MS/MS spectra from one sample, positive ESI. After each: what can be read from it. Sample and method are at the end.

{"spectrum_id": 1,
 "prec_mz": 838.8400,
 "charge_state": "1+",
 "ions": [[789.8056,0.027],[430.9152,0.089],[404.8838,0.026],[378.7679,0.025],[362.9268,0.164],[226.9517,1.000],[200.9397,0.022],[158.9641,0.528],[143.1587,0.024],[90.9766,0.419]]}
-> Not annotated. tR 528 s.

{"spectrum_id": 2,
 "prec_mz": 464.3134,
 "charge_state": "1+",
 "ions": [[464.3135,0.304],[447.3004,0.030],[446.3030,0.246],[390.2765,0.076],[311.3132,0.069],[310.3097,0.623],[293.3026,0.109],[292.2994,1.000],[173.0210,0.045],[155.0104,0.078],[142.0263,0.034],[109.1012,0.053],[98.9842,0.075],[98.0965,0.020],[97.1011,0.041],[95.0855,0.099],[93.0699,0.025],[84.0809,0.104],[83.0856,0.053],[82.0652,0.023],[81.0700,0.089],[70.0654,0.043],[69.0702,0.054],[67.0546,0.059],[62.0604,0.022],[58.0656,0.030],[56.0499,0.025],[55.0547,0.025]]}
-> C23H47NO6P+; most likely C23H46NO6P as [M+H]+. No structure assigned. Class: Glycerophospholipids. tR 388 s.
Peak assignments: 67.0546: C5H7+; 69.0702: C5H9+; 70.0654: C4H8N+; 81.0700: C6H9+; 83.0856: C6H11+; 84.0809: C5H10N+; 95.0855: C7H11+; 97.1011: C7H13+; 98.9842: H4O4P+; 109.1012: C8H13+; 155.0104: C3H8O5P+; 173.0210: C3H10O6P+; 292.2994: C20H38N+; 310.3097: C20H40NO+; 390.2765: C20H41NO4P+; 446.3030: C23H45NO5P+; 464.3135: C23H47NO6P+ precursor
Ranked candidates for C23H46NO6P [M+H]+: CCCCCC=CCC=CCCCCCCCCNCCOP(=O)(O)OCC(O)CO (in silico), p=13%; not listed, p=87%

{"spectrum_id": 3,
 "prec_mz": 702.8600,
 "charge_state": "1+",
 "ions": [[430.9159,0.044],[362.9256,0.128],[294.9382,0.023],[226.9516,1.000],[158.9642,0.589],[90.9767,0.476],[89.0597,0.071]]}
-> Not annotated. tR 500 s.

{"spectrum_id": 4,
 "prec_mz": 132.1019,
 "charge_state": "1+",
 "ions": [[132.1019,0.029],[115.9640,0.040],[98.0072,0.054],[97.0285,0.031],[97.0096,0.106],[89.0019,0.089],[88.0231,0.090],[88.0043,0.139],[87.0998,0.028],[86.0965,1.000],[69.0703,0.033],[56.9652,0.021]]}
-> C6H14NO2+; most likely C6H13NO2 as [M+H]+. No structure assigned. Class: Carboxylic acids and derivatives. tR 402 s.
Peak assignments: 86.0965: C5H12N+; 132.1019: C6H14NO2+ precursor
Ranked candidates for C6H13NO2 [M+H]+: Leucine, CC(C)CC(N)C(=O)O, p=13%; Isoleucine, CCC(C)C(N)C(=O)O, p=6%; Norleucine, CCCCC(N)C(=O)O, p=4%; not listed, p=77%

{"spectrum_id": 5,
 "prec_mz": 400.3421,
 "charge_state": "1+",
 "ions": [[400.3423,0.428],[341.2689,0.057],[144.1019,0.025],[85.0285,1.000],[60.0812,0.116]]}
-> Composition C23H46NO4+; not identified further. Class: Fatty Acyls. tR 392 s.
Peak assignments: 60.0812: C3H10N+; 85.0285: C4H5O2+; 341.2689: C20H37O4+; 400.3423: C23H46NO4+ precursor

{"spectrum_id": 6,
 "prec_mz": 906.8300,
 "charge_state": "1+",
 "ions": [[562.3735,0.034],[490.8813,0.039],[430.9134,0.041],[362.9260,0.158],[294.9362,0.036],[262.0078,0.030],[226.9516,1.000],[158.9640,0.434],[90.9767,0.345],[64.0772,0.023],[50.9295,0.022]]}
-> Unknown. tR 479 s.

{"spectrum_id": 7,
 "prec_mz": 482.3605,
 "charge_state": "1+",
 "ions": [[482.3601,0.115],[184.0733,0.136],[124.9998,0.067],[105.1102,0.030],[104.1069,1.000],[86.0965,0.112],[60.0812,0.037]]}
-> LPC O-16:0, C24H52NO6P, [M+H]+ (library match). Class: ether lysophosphatidylcholine. tR 385 s.
Peak assignments: 60.0812: C3H10N+; 86.0965: C5H12N+; 104.1069: C5H14NO+; 124.9998: C2H6O4P+; 184.0733: C5H15NO4P+; 482.3601: C24H53NO6P+ precursor

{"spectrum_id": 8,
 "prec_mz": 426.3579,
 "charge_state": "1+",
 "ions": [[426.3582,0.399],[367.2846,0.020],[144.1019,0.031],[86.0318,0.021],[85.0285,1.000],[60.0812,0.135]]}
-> Composition C25H48NO4+; not identified further. Class: Fatty Acyls. tR 401 s.
Peak assignments: 60.0812: C3H10N+; 85.0285: C4H5O2+; 426.3582: C25H48NO4+ precursor

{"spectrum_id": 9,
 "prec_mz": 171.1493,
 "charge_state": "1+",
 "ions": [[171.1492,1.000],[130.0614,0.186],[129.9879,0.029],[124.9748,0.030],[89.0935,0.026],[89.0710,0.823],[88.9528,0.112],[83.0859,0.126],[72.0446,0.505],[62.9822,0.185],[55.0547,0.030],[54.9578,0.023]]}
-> C9H19N2O+; most likely C9H18N2O as [M+H]+. No structure assigned. tR 473 s.
Peak assignments: 72.0446: C3H6NO+; 83.0859: C6H11+; 89.0710: C3H9N2O+; 171.1492: C9H19N2O+ precursor
Ranked candidates for C9H18N2O [M+H]+: 3-Cyclohexyl-1,1-dimethylurea, CN(C)C(=O)NC1CCCCC1, p=32%; not listed, p=68%

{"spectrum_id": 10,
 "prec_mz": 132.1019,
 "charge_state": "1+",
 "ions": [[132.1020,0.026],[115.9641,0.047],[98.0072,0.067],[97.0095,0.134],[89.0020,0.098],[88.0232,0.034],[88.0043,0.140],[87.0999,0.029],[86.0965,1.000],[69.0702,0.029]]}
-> C6H14NO2+; most likely C6H13NO2 as [M+H]+. No structure assigned. Class: Carboxylic acids and derivatives. tR 435 s.
Peak assignments: 86.0965: C5H12N+; 132.1020: C6H14NO2+ precursor
Ranked candidates for C6H13NO2 [M+H]+: Leucine, CC(C)CC(N)C(=O)O, p=13%; Isoleucine, CCC(C)C(N)C(=O)O, p=6%; Norleucine, CCCCC(N)C(=O)O, p=4%; not listed, p=77%

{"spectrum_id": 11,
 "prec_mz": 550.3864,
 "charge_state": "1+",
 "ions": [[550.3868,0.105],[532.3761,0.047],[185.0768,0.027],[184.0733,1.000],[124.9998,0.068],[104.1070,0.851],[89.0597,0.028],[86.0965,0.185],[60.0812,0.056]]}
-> Fragments are those of a lysophosphatidylcholine. Mass fits LPC 20:1, C28H56NO7P, as [M+H]+. Double-bond position and branching are not determined. tR 421 s.
Peak assignments: 60.0812: C3H10N+; 86.0965: C5H12N+; 104.1070: C5H14NO+; 124.9998: C2H6O4P+; 184.0733: C5H15NO4P+; 532.3761: C28H55NO6P+; 550.3868: C28H57NO7P+ precursor

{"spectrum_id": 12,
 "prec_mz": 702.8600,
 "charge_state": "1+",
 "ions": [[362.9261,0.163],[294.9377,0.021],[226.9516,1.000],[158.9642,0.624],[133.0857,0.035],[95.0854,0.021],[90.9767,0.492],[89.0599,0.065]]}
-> Unassigned. tR 531 s.

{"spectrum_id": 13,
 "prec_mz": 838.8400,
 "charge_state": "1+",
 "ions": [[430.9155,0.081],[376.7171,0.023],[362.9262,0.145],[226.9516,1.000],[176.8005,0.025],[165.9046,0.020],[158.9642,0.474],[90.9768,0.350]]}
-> Unassigned. tR 498 s.

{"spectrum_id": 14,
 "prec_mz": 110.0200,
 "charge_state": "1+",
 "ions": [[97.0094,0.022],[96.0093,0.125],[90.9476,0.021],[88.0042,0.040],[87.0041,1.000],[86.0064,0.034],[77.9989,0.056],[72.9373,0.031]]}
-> Not annotated. tR 424 s.

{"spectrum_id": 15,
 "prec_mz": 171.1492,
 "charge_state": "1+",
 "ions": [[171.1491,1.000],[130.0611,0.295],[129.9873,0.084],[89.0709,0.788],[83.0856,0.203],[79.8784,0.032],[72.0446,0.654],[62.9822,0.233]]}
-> C9H19N2O+; most likely C9H18N2O as [M+H]+. No structure assigned. tR 503 s.
Peak assignments: 72.0446: C3H6NO+; 83.0856: C6H11+; 89.0709: C3H9N2O+; 171.1491: C9H19N2O+ precursor
Ranked candidates for C9H18N2O [M+H]+: 3-Cyclohexyl-1,1-dimethylurea, CN(C)C(=O)NC1CCCCC1, p=32%; not listed, p=68%

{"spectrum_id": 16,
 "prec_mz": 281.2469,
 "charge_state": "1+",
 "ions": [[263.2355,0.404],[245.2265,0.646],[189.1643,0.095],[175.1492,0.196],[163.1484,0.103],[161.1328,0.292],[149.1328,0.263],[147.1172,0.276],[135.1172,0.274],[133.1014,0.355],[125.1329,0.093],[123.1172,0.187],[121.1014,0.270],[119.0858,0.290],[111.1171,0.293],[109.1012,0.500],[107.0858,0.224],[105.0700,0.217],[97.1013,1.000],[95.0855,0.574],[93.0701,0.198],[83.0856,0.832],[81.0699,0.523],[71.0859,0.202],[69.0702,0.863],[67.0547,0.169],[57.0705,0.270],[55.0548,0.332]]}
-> Composition C18H33O2+; not identified further. Class: Fatty Acyls. tR 463 s.
Peak assignments: 55.0548: C4H7+; 57.0705: C4H9+; 67.0547: C5H7+; 69.0702: C5H9+; 71.0859: C5H11+; 81.0699: C6H9+; 83.0856: C6H11+; 93.0701: C7H9+; 95.0855: C7H11+; 97.1013: C7H13+; 105.0700: C8H9+; 107.0858: C8H11+; 109.1012: C8H13+; 111.1171: C8H15+; 119.0858: C9H11+; 121.1014: C9H13+; 123.1172: C9H15+; 125.1329: C9H17+; 133.1014: C10H13+; 135.1172: C10H15+; 147.1172: C11H15+; 149.1328: C11H17+; 163.1484: C12H19+; 245.2265: C18H29+

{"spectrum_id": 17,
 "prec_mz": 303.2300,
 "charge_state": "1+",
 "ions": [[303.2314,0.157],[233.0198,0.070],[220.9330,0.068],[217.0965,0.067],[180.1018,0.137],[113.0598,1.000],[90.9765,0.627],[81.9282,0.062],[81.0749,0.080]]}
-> No confident match or formula. tR 439 s.

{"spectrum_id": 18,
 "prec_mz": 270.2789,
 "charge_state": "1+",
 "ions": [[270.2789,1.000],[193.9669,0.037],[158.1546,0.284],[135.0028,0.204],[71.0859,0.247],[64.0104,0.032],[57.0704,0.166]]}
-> C17H36NO+; most likely C17H35NO as [M+H]+. No structure assigned. tR 461 s.
Peak assignments: 57.0704: C4H9+; 71.0859: C5H11+; 158.1546: C9H20NO+; 270.2789: C17H36NO+ precursor
Ranked candidates for C17H35NO [M+H]+: N,N-bis(2-ethylhexyl)formamide, CCCCC(CC)CN(C=O)CC(CC)CCCC, p=24%; N-octylnonanamide, CCCCCCCCNC(=O)CCCCCCCC, p=6%; N,N-dioctylformamide, CCCCCCCCN(C=O)CCCCCCCC, p=4%; not listed, p=66%

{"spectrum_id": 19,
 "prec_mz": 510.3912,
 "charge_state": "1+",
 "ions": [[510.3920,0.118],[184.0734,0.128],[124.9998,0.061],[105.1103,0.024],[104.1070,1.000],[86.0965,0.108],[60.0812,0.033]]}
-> C26H56NO6P, seen as [M+H]+: LPC O-18:0. (ether lysophosphatidylcholine). tR 428 s.
Peak assignments: 60.0812: C3H10N+; 86.0965: C5H12N+; 104.1070: C5H14NO+; 124.9998: C2H6O4P+; 184.0734: C5H15NO4P+; 510.3920: C26H57NO6P+ precursor

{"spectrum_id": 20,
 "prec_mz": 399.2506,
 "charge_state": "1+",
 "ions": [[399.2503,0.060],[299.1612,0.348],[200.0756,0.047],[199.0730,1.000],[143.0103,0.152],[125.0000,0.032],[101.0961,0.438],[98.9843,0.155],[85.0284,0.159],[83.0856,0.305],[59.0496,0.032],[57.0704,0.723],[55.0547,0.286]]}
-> Tri(butoxyethyl)phosphate, CCCCOCCOP(=O)(OCCOCCCC)OCCOCCCC; C18H39O7P, [M+H]+. No standard was run. Class: Organic phosphoric acids and derivatives. tR 385 s.
Peak assignments: 55.0547: C4H7+; 57.0704: C4H9+ (piece *CCCC); 83.0856: C6H11+; 85.0284: C4H5O2+; 98.9843: H4O4P+; 101.0961: C6H13O+ (piece *CCOCCCC); 143.0103: C2H8O5P+; 199.0730: C6H16O5P+; 299.1612: C12H28O6P+ (piece *OP(=O)(OCCOCCCC)OCCOCCCC); 399.2503: C18H40O7P+ precursor
Ranked candidates for C18H39O7P [M+H]+: Tri(butoxyethyl)phosphate, CCCCOCCOP(=O)(OCCOCCCC)OCCOCCCC, p=97%; not listed, p=3%

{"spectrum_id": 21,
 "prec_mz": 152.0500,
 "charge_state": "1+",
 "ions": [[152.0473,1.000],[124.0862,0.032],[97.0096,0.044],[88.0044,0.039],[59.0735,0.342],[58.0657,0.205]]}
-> No annotation. tR 496 s.

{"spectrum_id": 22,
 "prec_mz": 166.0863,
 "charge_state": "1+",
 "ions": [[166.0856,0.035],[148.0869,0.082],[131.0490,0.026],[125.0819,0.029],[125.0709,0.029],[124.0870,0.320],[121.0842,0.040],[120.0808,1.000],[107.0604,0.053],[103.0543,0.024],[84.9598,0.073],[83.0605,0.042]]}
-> Phenylalanine, NC(Cc1ccccc1)C(=O)O; C9H11NO2, [M+H]+. No standard was run. Class: Carboxylic acids and derivatives. tR 511 s.
Peak assignments: 120.0808: C8H10N+ phenylalanine immonium; 166.0856: C9H12NO2+ precursor
Ranked candidates for C9H11NO2 [M+H]+: Phenylalanine, NC(Cc1ccccc1)C(=O)O, p=91%; not listed, p=9%

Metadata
Organism: Homo sapiens
Instrument: Q Exactive
Preparation in this study: Stool (about 30 mg) extracted; C18 reversed-phase LC-MS/MS, positive mode, Q Exactive; 5 µL injection.
Study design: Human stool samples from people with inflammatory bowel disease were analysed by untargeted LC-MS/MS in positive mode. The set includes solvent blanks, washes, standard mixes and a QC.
This injection: material: feces; clinical group: inflammatory bowel disease; method: C18 reversed-phase, positive mode, Q Exactive
Project: SEED - Hyperbaric
Repository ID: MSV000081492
